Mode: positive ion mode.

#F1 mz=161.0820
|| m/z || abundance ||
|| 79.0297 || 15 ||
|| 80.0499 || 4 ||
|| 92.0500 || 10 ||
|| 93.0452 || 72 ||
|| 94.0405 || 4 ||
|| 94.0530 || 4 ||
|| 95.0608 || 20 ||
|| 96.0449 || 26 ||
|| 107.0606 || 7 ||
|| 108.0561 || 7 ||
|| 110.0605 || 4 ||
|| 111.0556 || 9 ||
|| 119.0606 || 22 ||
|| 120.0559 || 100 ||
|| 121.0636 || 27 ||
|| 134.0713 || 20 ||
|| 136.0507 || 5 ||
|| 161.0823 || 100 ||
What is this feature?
The ion is C8H9N4+. (p = 1.00). Eluted at 8 s.
Assigned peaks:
161.0823: C8H9N4+ (precursor)
134.0713: C7H8N3+ loss of HCN
121.0636: C6H7N3+•
120.0559: C6H6N3+ loss of C2H3N
119.0606: C7H7N2+ loss of CH2N2
108.0561: C5H6N3+ loss of C3H3N
107.0606: C6H7N2+ loss of C2H2N2
95.0608: C5H7N2+ loss of C3H2N2
94.0405: C4H4N3+ loss of C4H5N
93.0452: C5H5N2+ loss of C3H4N2
92.0500: C6H6N+ loss of C2H3N3
80.0499: C5H6N+ loss of C3H3N3
79.0297: C4H3N2+ loss of C4H6N2

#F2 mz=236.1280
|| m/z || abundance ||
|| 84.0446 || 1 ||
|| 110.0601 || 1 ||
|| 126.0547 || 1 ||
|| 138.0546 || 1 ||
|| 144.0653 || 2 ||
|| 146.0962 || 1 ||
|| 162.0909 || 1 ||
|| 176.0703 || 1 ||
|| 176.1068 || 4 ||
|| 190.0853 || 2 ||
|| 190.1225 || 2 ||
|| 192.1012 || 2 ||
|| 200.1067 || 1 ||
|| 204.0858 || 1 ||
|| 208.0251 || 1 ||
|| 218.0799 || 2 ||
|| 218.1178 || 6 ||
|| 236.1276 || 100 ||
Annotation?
The ion is C13H18NO3+. (p = 1.00). Eluted at 60 s.
Assigned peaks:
236.1276: C13H18NO3+ (precursor)
218.1178: C13H16NO2+ loss of H2O
200.1067: C13H14NO+ loss of 2 H2O
190.1225: C12H16NO+ loss of CH2O2
176.1068: C11H14NO+ loss of C2H4O2
176.0703: C10H10NO2+ loss of C3H8O
162.0909: C10H12NO+ loss of C3H6O2
146.0962: C10H12N+ loss of C3H6O3
144.0653: C6H10NO3+ loss of C7H8
138.0546: C7H8NO2+ loss of C6H10O
126.0547: C6H8NO2+
110.0601: C6H8NO+
84.0446: C4H6NO+

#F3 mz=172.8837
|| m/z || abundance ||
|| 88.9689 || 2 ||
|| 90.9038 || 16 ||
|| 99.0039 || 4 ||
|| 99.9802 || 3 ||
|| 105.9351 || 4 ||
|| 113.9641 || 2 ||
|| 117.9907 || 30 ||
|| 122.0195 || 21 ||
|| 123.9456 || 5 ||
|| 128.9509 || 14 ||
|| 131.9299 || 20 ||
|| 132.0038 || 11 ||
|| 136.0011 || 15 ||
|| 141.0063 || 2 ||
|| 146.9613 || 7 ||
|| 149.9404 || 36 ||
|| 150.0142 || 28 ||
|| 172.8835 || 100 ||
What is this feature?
No confident match or formula. Eluted at 44 s.

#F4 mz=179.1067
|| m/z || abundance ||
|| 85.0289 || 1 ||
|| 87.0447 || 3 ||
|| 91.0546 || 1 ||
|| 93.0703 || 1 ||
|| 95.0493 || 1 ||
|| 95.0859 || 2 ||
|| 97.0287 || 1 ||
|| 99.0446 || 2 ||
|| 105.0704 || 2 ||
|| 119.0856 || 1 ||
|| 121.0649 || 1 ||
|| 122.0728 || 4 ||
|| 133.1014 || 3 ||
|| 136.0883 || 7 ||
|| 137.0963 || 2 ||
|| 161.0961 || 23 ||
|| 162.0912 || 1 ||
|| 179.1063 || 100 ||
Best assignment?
The ion is C11H15O2+. (p = 1.00). Eluted at 55 s.
Assigned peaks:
179.1063: C11H15O2+ (precursor)
161.0961: C11H13O+ loss of H2O
137.0963: C9H13O+ loss of C2H2O
136.0883: C9H12O+•
122.0728: C8H10O+•
121.0649: C8H9O+ loss of C3H6O
119.0856: C9H11+ loss of C2H4O2
105.0704: C8H9+ loss of C3H6O2
99.0446: C5H7O2+ loss of C6H8
97.0287: C5H5O2+ loss of C6H10
95.0859: C7H11+ loss of C4H4O2
95.0493: C6H7O+ loss of C5H8O
93.0703: C7H9+ loss of C4H6O2
91.0546: C7H7+ loss of C4H8O2
87.0447: C4H7O2+ loss of C7H8
85.0289: C4H5O2+ loss of C7H10

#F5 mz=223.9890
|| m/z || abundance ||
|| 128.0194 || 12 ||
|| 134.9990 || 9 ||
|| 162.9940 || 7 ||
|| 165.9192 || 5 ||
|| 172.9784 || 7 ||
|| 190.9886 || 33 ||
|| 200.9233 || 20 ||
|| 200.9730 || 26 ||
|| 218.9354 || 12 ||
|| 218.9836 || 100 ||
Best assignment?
Unassigned. Eluted at 35 s.

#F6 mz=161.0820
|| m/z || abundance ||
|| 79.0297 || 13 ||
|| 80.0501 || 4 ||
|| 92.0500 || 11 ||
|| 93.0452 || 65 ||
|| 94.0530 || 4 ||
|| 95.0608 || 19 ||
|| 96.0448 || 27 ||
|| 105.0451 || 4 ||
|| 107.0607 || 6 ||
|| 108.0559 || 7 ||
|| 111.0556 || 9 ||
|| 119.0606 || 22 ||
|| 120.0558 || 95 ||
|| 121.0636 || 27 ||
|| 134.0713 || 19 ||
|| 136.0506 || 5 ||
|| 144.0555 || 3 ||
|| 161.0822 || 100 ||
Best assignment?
The ion is C8H9N4+. (p = 1.00). Eluted at 13 s.
Assigned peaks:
161.0822: C8H9N4+ (precursor)
134.0713: C7H8N3+ loss of HCN
121.0636: C6H7N3+•
120.0558: C6H6N3+ loss of C2H3N
119.0606: C7H7N2+ loss of CH2N2
108.0559: C5H6N3+ loss of C3H3N
107.0607: C6H7N2+ loss of C2H2N2
105.0451: C6H5N2+ loss of C2H4N2
95.0608: C5H7N2+ loss of C3H2N2
93.0452: C5H5N2+ loss of C3H4N2
92.0500: C6H6N+ loss of C2H3N3
80.0501: C5H6N+ loss of C3H3N3
79.0297: C4H3N2+ loss of C4H6N2

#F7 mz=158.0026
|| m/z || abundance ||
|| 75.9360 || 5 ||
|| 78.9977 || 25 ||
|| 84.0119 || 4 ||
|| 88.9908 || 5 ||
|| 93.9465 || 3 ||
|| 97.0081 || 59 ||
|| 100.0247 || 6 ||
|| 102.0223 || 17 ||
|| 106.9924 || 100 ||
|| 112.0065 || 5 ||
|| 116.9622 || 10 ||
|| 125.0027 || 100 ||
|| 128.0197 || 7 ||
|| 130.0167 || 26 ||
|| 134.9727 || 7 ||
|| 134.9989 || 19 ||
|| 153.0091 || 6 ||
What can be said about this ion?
Unassigned. Eluted at 33 s.

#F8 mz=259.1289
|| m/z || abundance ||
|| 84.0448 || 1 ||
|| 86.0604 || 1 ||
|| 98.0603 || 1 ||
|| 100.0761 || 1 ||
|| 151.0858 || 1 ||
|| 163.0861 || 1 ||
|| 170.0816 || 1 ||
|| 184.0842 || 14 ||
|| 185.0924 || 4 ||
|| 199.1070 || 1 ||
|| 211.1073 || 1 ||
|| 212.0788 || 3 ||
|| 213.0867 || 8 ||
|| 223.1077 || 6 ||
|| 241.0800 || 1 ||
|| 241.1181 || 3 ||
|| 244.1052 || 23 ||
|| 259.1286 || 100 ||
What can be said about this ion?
Ion C11H19N2O5+, likely [M+H]+ of C11H18N2O5; structure open. (p = 0.98). Eluted at 52 s.
Assigned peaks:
259.1286: C11H19N2O5+ (precursor)
244.1052: C10H16N2O5+•
241.1181: C11H17N2O4+ loss of H2O
223.1077: C11H15N2O3+ loss of 2 H2O
213.0867: C9H13N2O4+ loss of C2H6O
212.0788: C9H12N2O4+•
211.1073: C10H15N2O3+ loss of CH4O2
185.0924: C8H13N2O3+ loss of C3H6O2
184.0842: C8H12N2O3+•
170.0816: C8H12NO3+ loss of C3H7NO2
163.0861: C9H11N2O+ loss of C2H8O4
100.0761: C5H10NO+
98.0603: C5H8NO+
Chance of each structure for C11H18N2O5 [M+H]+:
aplysiapalythine C, CN=C1CC(O)(CO)CC(NCC(=O)O)=C1OC, p=0.29
COC1=C(NC=C(O)CO)CC(O)(CO)CC1=N (in silico), p=0.06
other, p=0.65

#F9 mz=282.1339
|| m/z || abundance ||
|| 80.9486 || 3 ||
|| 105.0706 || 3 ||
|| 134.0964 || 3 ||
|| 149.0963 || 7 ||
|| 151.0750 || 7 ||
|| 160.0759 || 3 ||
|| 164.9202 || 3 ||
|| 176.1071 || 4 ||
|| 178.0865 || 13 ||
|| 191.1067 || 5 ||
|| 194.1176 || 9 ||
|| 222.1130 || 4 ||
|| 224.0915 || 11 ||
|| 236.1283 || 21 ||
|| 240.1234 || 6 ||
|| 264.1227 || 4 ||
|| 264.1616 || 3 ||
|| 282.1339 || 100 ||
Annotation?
Ion C14H20NO5+, likely [M+H]+ of C14H19NO5; structure open. (p = 0.92). Eluted at 44 s.
Assigned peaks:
282.1339: C14H20NO5+ (precursor)
240.1234: C12H18NO4+ loss of C2H2O
236.1283: C13H18NO3+ loss of CH2O2
224.0915: C11H14NO4+ loss of C3H6O
222.1130: C12H16NO3+ loss of C2H4O2
194.1176: C11H16NO2+ loss of C3H4O3
191.1067: C12H15O2+ loss of C2H5NO3
178.0865: C10H12NO2+
176.1071: C11H14NO+
160.0759: C10H10NO+
151.0750: C9H11O2+
149.0963: C10H13O+
134.0964: C9H12N+
105.0706: C8H9+
Chance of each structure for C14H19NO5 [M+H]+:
CC(=O)C=CC=C(C)C1CNC(C(=O)O)C1CC(=O)O (in silico), p=0.22
other, p=0.78

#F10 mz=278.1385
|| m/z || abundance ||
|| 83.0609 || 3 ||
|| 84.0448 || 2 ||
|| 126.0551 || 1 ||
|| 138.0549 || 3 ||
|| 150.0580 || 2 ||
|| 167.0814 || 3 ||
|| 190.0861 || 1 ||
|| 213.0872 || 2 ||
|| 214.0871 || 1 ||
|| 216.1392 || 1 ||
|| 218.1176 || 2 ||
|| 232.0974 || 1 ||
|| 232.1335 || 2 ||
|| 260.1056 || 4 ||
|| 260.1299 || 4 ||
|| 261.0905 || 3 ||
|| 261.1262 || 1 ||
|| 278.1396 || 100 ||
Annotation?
The ion is C15H20NO4+. (p = 0.97). Eluted at 61 s.
Assigned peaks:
278.1396: C15H20NO4+ (precursor)
260.1056: C15H16O4+•
232.1335: C14H18NO2+ loss of CH2O2
232.0974: C13H14NO3+ loss of C2H6O
218.1176: C13H16NO2+ loss of C2H4O2
216.1392: C14H18NO+ loss of CH2O3
214.0871: C13H12NO2+ loss of C2H8O2
190.0861: C11H12NO2+ loss of C4H8O2
138.0549: C7H8NO2+
126.0551: C6H8NO2+
84.0448: C4H6NO+

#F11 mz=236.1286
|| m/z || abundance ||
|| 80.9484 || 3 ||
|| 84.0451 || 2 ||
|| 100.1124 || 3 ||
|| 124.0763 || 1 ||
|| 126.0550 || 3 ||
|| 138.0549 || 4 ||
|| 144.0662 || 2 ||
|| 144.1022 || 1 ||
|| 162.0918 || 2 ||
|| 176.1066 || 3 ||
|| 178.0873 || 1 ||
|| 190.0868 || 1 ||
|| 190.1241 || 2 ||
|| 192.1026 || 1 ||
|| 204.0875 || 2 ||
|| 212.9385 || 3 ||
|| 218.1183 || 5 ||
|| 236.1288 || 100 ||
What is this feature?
The ion is C13H18NO3+. (p = 0.99). Eluted at 42 s.
Assigned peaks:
236.1288: C13H18NO3+ (precursor)
218.1183: C13H16NO2+ loss of H2O
192.1026: C11H14NO2+ loss of C2H4O
190.1241: C12H16NO+ loss of CH2O2
190.0868: C11H12NO2+ loss of C2H6O
178.0873: C10H12NO2+ loss of C3H6O
176.1066: C11H14NO+ loss of C2H4O2
162.0918: C10H12NO+ loss of C3H6O2
144.1022: C7H14NO2+ loss of C6H4O
144.0662: C6H10NO3+ loss of C7H8
138.0549: C7H8NO2+ loss of C6H10O
126.0550: C6H8NO2+
124.0763: C7H10NO+
100.1124: C6H14N+
84.0451: C4H6NO+

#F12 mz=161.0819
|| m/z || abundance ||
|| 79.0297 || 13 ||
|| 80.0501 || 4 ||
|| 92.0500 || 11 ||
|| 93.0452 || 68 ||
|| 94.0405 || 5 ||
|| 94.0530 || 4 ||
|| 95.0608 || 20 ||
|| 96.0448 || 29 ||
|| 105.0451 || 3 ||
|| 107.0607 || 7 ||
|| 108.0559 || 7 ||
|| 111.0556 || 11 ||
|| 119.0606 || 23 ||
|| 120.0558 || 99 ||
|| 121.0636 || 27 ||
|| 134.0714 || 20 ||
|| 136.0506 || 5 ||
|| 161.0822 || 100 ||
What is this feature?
The ion is C8H9N4+. (p = 1.00). Eluted at 19 s.
Assigned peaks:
161.0822: C8H9N4+ (precursor)
134.0714: C7H8N3+ loss of HCN
121.0636: C6H7N3+•
120.0558: C6H6N3+ loss of C2H3N
119.0606: C7H7N2+ loss of CH2N2
108.0559: C5H6N3+ loss of C3H3N
107.0607: C6H7N2+ loss of C2H2N2
95.0608: C5H7N2+ loss of C3H2N2
94.0405: C4H4N3+ loss of C4H5N
93.0452: C5H5N2+ loss of C3H4N2
92.0500: C6H6N+ loss of C2H3N3
79.0297: C4H3N2+ loss of C4H6N2

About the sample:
Source given for the study: environmental samples
MS platform: Q Exactive
Run details: setting: coastal seawater pier; time: 20 h; material: seawater extracted on PPL resin; dose: 100 ng; treatment: xenobiotic mix spike; storage ph: 2
Dataset: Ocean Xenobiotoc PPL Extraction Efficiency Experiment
